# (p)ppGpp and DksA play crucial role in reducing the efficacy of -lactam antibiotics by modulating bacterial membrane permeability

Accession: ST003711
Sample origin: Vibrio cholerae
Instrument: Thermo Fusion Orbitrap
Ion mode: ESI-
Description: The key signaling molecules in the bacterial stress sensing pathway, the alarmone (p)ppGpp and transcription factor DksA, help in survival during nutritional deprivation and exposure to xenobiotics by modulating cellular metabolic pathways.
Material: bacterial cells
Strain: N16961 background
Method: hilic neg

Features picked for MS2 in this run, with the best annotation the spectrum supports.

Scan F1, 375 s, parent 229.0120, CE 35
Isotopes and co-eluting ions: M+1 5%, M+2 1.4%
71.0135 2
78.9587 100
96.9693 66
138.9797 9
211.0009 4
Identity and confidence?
The ion is C5H10O8P-.
Peaks:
  138.9797 C2H4O5P- (C3H6O3 lost)
  96.9693 H2O4P-
  78.9587 O3P-

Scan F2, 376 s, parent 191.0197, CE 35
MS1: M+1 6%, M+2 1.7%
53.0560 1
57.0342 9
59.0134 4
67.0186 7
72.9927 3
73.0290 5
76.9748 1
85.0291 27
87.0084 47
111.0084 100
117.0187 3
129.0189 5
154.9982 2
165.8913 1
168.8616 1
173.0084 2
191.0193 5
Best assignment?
[M-H]-, C6H8O7, O=C(O)CC(O)(CC(=O)O)C(=O)O, Citric acid [level 2]. Compound class: Organic acids and derivatives > Carboxylic acids and derivatives.
Peaks:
  191.0193 precursor
  129.0189 C5H5O4- (CH2O3 lost)
  111.0084 C5H3O3- (CH4O4 lost)
  87.0084 C3H3O3-
  85.0291 C4H5O2-
  67.0186 C4H3O-
  59.0134 C2H3O2- acetate or sugar cross-ring ion
  57.0342 C3H5O-

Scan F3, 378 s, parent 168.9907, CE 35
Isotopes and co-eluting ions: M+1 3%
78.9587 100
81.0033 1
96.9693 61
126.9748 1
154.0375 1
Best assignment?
The ion is C3H6O6P-.
Peaks:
  96.9693 H2O4P- (C3H4O2 lost)
  78.9587 O3P- (C3H6O3 lost)

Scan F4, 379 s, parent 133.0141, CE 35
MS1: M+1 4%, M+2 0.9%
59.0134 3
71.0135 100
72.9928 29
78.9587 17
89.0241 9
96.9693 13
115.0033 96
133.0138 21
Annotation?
The ion is C4H5O5-.
Peaks:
  133.0138 precursor
  115.0033 C4H3O4- (H2O lost)
  89.0241 C3H5O3- (CO2 lost)
  72.9928 C2HO3- (C2H4O2 lost)
  71.0135 C3H3O2- (CH2O3 lost)

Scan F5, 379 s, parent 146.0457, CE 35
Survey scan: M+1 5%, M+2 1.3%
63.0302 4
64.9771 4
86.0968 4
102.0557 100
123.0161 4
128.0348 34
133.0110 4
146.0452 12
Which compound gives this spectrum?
Best structure, with high confidence: glutamic acid, NC(CCC(=O)O)C(=O)O (C5H9NO4, [M-H]-). Class: Carboxylic acids and derivatives.
Ranked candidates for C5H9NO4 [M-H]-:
  0.93 glutamic acid, NC(CCC(=O)O)C(=O)O
  0.07 something else
Peaks:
  146.0452 precursor
  128.0348 C5H6NO3- (H2O lost)
  102.0557 C4H8NO2- (CO2 lost)

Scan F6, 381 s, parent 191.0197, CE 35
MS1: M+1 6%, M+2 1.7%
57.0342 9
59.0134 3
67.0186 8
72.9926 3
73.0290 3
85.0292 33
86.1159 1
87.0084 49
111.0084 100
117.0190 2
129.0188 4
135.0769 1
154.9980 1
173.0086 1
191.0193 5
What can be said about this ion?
Putatively Citric acid (C6H8O7, [M-H]-): O=C(O)CC(O)(CC(=O)O)C(=O)O No standard was run, so an isomer is possible. Compound class: Organic acids and derivatives > Carboxylic acids and derivatives.
Peaks:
  191.0193 precursor
  129.0188 C5H5O4- (CH2O3 lost)
  111.0084 C5H3O3- (CH4O4 lost)
  87.0084 C3H3O3-
  85.0292 C4H5O2-
  67.0186 C4H3O-
  59.0134 C2H3O2- acetate or sugar cross-ring ion
  57.0342 C3H5O-

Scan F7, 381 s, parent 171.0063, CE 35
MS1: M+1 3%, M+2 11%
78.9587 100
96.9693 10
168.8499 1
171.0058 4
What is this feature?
Likely formula C3H9O6P ([M-H]-, ion C3H8O6P-).
Ranked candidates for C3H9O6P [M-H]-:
  0.26 Glycerol 3-phosphate, O=P(O)(O)OCC(O)CO
  0.17 1,1-dihydroxypropan-2-yl dihydrogen phosphate, CC(OP(=O)(O)O)C(O)O
  0.14 Glycerol 2-phosphate, O=P(O)(O)OC(CO)CO
  0.43 something else
Peaks:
  171.0058 precursor
  96.9693 H2O4P- (C3H6O2 lost)
  78.9587 O3P- (C3H8O3 lost)

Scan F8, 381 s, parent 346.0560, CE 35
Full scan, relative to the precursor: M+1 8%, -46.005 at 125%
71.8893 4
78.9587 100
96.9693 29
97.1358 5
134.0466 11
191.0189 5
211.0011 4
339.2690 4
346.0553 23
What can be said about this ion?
The ion is C10H13N5O7P-. Class: Purine nucleotides.
Peaks:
  346.0553 precursor
  134.0466 C5H4N5-
  96.9693 H2O4P-
  78.9587 O3P-
